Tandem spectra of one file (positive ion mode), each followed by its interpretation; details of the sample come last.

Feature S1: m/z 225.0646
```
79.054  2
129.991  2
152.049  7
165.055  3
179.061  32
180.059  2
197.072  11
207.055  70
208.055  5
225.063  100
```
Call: phenazine-1-carboxylic acid, C13H8N2O2, [M+H]+, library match (level 2). SMILES O=C(O)c1cccc2nc3ccccc3nc12 Stereochemistry is not determined. Compound class: Organoheterocyclic compounds > Diazanaphthalenes. Eluted at 3.1 min.
Peak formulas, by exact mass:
m/z 152.049 C11H6N+ (C2H3NO2 lost)
m/z 179.061 C12H7N2+ (CH2O2 lost)
m/z 207.055 C13H7N2O+ (H2O lost)
m/z 225.063 C13H9N2O2+ precursor

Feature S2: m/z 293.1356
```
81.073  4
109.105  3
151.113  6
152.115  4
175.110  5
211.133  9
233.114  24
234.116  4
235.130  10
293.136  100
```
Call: Ion formula C14H22NaO5+; adduct and structure open. Confidence 0.91. Eluted at 3.0 min.
Peak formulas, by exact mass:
m/z 211.133 C12H19O3+ (C2H3NaO2 lost)
m/z 233.114 C12H18NaO3+ (C2H4O2 lost)
m/z 235.130 C12H20NaO3+ (C2H2O2 lost)
m/z 293.136 C14H22NaO5+ precursor

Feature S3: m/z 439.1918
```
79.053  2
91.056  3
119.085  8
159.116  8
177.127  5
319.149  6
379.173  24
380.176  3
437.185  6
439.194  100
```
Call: Ion C20H32NaO9+, likely [M+Na]+ of C20H32O9; structure open. Likely class: Carboxylic acids and derivatives. Confidence 0.94. Eluted at 3.1 min.
Peak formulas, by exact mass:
m/z 79.053 C6H7+
m/z 119.085 C9H11+
m/z 159.116 C12H15+
m/z 177.127 C12H17O+
m/z 319.149 C16H24NaO5+
m/z 379.173 C18H28NaO7+ (C2H4O2 lost)
m/z 439.194 C20H32NaO9+ precursor

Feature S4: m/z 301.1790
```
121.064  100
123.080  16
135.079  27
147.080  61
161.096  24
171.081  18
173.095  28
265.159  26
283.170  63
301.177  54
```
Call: Ion formula C19H25O3+; adduct and structure open. Confidence 1.00. Eluted at 2.8 min.
Chance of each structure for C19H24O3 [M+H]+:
Testolactone, CC12CCC3C(CCC4=CC(=O)C=CC43C)C1CCC(=O)O2, p=26%
CC12C=CC(=O)C=C1CCC1C2C(O)CC2(C)C(=O)CCC12, p=12%
adrenosterone, CC12CC(=O)C3C(CCC4=CC(=O)CCC43C)C1CCC2=O, p=8%
not listed, p=54%
Peak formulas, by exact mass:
m/z 121.064 C8H9O+
m/z 123.080 C8H11O+
m/z 135.079 C9H11O+
m/z 147.080 C10H11O+
m/z 161.096 C11H13O+
m/z 173.095 C12H13O+
m/z 301.177 C19H25O3+ precursor

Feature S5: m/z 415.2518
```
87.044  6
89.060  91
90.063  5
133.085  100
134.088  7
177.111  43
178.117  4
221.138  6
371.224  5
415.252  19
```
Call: Ion formula C18H39O10+; adduct and structure open. Likely class: Organooxygen compounds. Possibly formed in the source. Confidence 0.99. Eluted at 0.8 min.
Peak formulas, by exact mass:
m/z 87.044 C4H7O2+
m/z 89.060 C4H9O2+
m/z 133.085 C6H13O3+
m/z 177.111 C8H17O4+
m/z 221.138 C10H21O5+
m/z 415.252 C18H39O10+ precursor

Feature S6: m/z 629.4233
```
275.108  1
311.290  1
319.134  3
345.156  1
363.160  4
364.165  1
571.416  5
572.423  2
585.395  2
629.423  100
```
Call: Ion C32H62NaO10+, likely [M+Na]+ of C32H62O10; structure open. Likely class: Carboxylic acids and derivatives. Confidence 0.91. Eluted at 6.4 min.
Chance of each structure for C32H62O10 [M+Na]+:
CCCCCCCCCCCCCCCCCC(=O)OCCOCCOCCOCCOCCOCCOCC(=O)O, p=35%
polysorbate 60, CCCCCCCCCCCCCCCCCC(=O)OCCOCC(OCCO)C1OCC(OCCO)C1OCCO, p=16%
not listed, p=49%
Peak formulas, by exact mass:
m/z 319.134 C12H24NaO8+
m/z 363.160 C14H28NaO9+
m/z 571.416 C30H60NaO8+ (C2H2O2 lost)
m/z 585.395 C30H58NaO9+ (C2H4O lost)
m/z 629.423 C32H62NaO10+ precursor

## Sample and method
Organism: Homo sapiens
Mass spectrometer: maXis
Preparation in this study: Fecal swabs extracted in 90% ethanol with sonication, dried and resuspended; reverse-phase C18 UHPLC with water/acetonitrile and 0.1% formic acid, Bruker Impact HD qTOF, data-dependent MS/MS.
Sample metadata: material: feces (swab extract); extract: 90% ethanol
Title: AMG 500 09202016
